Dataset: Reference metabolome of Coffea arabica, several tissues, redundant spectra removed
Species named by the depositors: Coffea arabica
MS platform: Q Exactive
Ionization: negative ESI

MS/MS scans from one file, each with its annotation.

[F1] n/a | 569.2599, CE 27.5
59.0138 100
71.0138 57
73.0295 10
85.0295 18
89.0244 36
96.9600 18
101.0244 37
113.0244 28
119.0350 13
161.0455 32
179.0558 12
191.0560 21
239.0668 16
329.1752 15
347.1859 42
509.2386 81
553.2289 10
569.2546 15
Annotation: Ion formula C28H41O12-; adduct and structure open.
Peak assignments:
- 59.0138 C2H3O2-
- 71.0138 C3H3O2-
- 73.0295 C3H5O2-
- 85.0295 C4H5O2-
- 89.0244 C3H5O3-
- 101.0244 C4H5O3-
- 113.0244 C5H5O3-
- 119.0350 C4H7O4-
- 161.0455 C6H9O5-
- 179.0558 C6H11O6-
- 191.0560 C7H11O6-
- 347.1859 C20H27O5-
- 509.2386 C26H37O10- (C2H4O2 lost)
- 553.2289 C27H37O12- (CH4 lost)
- 569.2546 C28H41O12- (precursor)

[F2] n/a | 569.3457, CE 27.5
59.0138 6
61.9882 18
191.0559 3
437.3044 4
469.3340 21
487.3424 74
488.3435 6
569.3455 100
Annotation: Unassigned.

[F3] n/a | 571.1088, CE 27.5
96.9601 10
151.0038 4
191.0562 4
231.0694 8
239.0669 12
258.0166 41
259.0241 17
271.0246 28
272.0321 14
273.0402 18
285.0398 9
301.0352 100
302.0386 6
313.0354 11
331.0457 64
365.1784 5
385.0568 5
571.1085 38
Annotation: Ion C27H23O14-, likely [M-H]- of C27H24O14; structure open.
Structure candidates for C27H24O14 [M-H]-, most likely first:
- COc1cc(C(=O)OCC2OC(c3c(O)cc4oc5cc(O)c(O)cc5c(=O)c4c3O)C(O)C(O)C2O)ccc1O (in silico) 0.18
- not listed 0.82
Peak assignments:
- 191.0562 C7H11O6-
- 273.0402 C14H9O6-
- 301.0352 C15H9O7-
- 313.0354 C16H9O7-
- 331.0457 C16H11O8-
- 385.0568 C19H13O9-
- 571.1085 C27H23O14- (precursor)

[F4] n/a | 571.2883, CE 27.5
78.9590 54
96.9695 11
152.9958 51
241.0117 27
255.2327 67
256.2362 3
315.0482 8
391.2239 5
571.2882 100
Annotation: Fragments are those of a lysophosphatidylinositol. Mass fits LPI 16:0, C25H49O12P, as [M-H]-. Branching and the place of the chain on the backbone are not determined.
Peak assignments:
- 78.9590 O3P-
- 96.9695 H2O4P-
- 152.9958 C3H6O5P-
- 241.0117 C6H10O8P-
- 255.2327 C16H31O2-
- 315.0482 C9H16O10P-
- 571.2882 C25H48O12P- (precursor)

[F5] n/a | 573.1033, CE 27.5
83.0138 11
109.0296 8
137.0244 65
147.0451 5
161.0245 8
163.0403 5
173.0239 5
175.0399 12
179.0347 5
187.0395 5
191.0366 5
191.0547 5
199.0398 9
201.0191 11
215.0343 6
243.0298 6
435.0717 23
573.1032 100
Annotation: Ion formula C30H21O12-; adduct and structure open.
Peak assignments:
- 83.0138 C4H3O2-
- 109.0296 C6H5O2-
- 137.0244 C7H5O3-
- 147.0451 C9H7O2-
- 161.0245 C9H5O3-
- 163.0403 C9H7O3-
- 175.0399 C10H7O3-
- 179.0347 C9H7O4-
- 187.0395 C11H7O3-
- 199.0398 C12H7O3-
- 243.0298 C13H7O5-
- 435.0717 C23H15O9-
- 573.1032 C30H21O12- (precursor)

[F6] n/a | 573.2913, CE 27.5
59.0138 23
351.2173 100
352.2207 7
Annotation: Ion C28H45O12-, likely [M+CH3COO]- of C26H42O10; structure open. Likely class: Prenol lipids.
Peak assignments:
- 59.0138 C2H3O2-
- 351.2173 C20H31O5-

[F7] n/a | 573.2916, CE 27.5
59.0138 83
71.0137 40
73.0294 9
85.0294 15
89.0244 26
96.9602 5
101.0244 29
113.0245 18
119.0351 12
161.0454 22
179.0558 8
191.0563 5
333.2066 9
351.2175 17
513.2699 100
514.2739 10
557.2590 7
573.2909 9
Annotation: Ion formula C28H45O12-; adduct and structure open. Likely class: Prenol lipids.
Peak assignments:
- 59.0138 C2H3O2-
- 71.0137 C3H3O2-
- 73.0294 C3H5O2-
- 85.0294 C4H5O2-
- 89.0244 C3H5O3-
- 101.0244 C4H5O3-
- 113.0245 C5H5O3-
- 119.0351 C4H7O4-
- 161.0454 C6H9O5-
- 179.0558 C6H11O6-
- 191.0563 C7H11O6-
- 351.2175 C20H31O5-
- 513.2699 C26H41O10- (C2H4O2 lost)
- 573.2909 C28H45O12- (precursor)

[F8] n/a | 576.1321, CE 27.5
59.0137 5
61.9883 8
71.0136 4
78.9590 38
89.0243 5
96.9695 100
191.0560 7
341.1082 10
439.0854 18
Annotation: No confident match or formula.
